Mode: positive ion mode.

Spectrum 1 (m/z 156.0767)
LARGE: m/z 83.0603 [C4H7N2+ from *Cc1cnc[nH]1],93.0455 [C5H5N2+],110.0710 [C5H8N3+ histidine immonium]
SMALL: m/z 81.0454 [C4H5N2+ from *Cc1cnc[nH]1],82.0519,84.0659,95.0607 [C5H7N2+],111.0554 [C5H7N2O+],111.0739
-> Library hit: histidine; C6H9N3O2; [M+H]+; NC(Cc1cnc[nH]1)C(=O)O. Class: Carboxylic acids and derivatives. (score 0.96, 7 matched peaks). Retention 15 s.

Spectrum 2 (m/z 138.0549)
LARGE: m/z 92.0492 [C6H6N+],94.0651 [C6H8N+],110.0599 [C6H8NO+],138.0550 [C7H8NO2+ (precursor)]
SMALL: m/z 78.0335 [C5H4N+],79.0409 [C5H5N+•],93.0566 [C6H7N+•],95.0686,96.0447 [C5H6NO+],136.0416
-> The ion is C7H8NO2+. Class: Pyridines and derivatives. Retention 16 s.

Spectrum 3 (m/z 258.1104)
LARGE: m/z 86.0962 [C5H12N+],104.1070 [C5H14NO+ choline],124.9996 [C2H6O4P+],184.0734 [C5H15NO4P+ phosphocholine head group]
SMALL: m/z 98.9842 [H4O4P+],126.0659,143.0109,166.0629 [C5H13NO3P+ from *P(=O)([O-])OCC[N+](C)(C)C],258.1105 [C8H21NO6P+ (precursor)]
-> Level 2: Glycero-3-phosphocholine | C8H20NO6P | [M+H]+ | C[N+](C)(C)CCOP(=O)([O-])OCC(O)CO. (Lipids and lipid-like molecules > Glycerophospholipids). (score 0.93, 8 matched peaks). Retention 16 s.

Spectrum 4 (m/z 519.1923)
LARGE: m/z 91.0395 [C3H7O3+],109.0282 [C6H5O2+],127.0388 [C6H7O3+],136.0755,145.0496 [C6H9O4+],163.0602 [C6H11O5+],165.0541 [C9H9O3+],175.1087,182.0819,195.0868 [C7H15O6+]
-> The ion is C19H35O16+. Class: Organooxygen compounds. Retention 19 s.

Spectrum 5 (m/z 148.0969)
LARGE: m/z 74.0240 [C2H4NO2+],74.0602 [C3H8NO+],84.0442 [C4H6NO+],85.0293 [C4H5O2+],91.0539,102.0541 [C4H8NO2+],102.0911 [C5H12NO+],119.0491
SMALL: m/z 61.0110,148.0971 [C6H14NO3+ (precursor)]
-> The ion is C6H14NO3+. Retention 20 s.

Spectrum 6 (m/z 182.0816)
LARGE: m/z 91.0542 [C7H7+ benzyl/tropylium],95.0492 [C6H7O+ from *c1ccc(O)cc1],107.0489 [C7H7O+ hydroxybenzyl],119.0490 [C8H7O+],123.0440 [C7H7O2+],136.0757 [C8H10NO+ tyrosine immonium]
SMALL: m/z 105.0450,118.0651 [C8H8N+],137.0782,147.0443 [C9H7O2+]
-> [M+H]+ of Tyrosine (C9H11NO3); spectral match. NC(Cc1ccc(O)cc1)C(=O)O. (Organic acids and derivatives > Carboxylic acids and derivatives). Retention 21 s.

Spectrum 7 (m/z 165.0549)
LARGE: m/z 91.0543 [C7H7+],95.0492 [C6H7O+],105.0448,119.0485 [C8H7O+],123.0444 [C7H7O2+]
SMALL: m/z 77.0383 [C6H5+],96.0527,103.0538 [C8H7+],120.0563,149.0464
-> The ion is C9H9O3+. Co-elutes with scan 4, which gives this ion as a fragment: possibly formed in the source. Retention 21 s.

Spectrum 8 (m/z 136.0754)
LARGE: m/z 91.0541 [C7H7+],107.0489 [C7H7O+],119.0350
SMALL: m/z 92.0562,94.0398,95.0495 [C6H7O+],105.0443,108.0523,117.0559,118.0650 [C8H8N+]
-> The ion is C8H10NO+. Possibly formed in the source. Retention 21 s.

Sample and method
Source given for the study: food fermentation metagenome
Acquired on: maXis
Preparation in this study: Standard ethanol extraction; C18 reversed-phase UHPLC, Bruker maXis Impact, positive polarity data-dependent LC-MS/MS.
Material: Tempeh_fermented_legume_product
Food description: cooked chickpea/sunflower seed tempeh
Method: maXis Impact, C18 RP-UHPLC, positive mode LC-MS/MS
Extract: ethanol
Study: GFOP - Food - Plate4 fermented
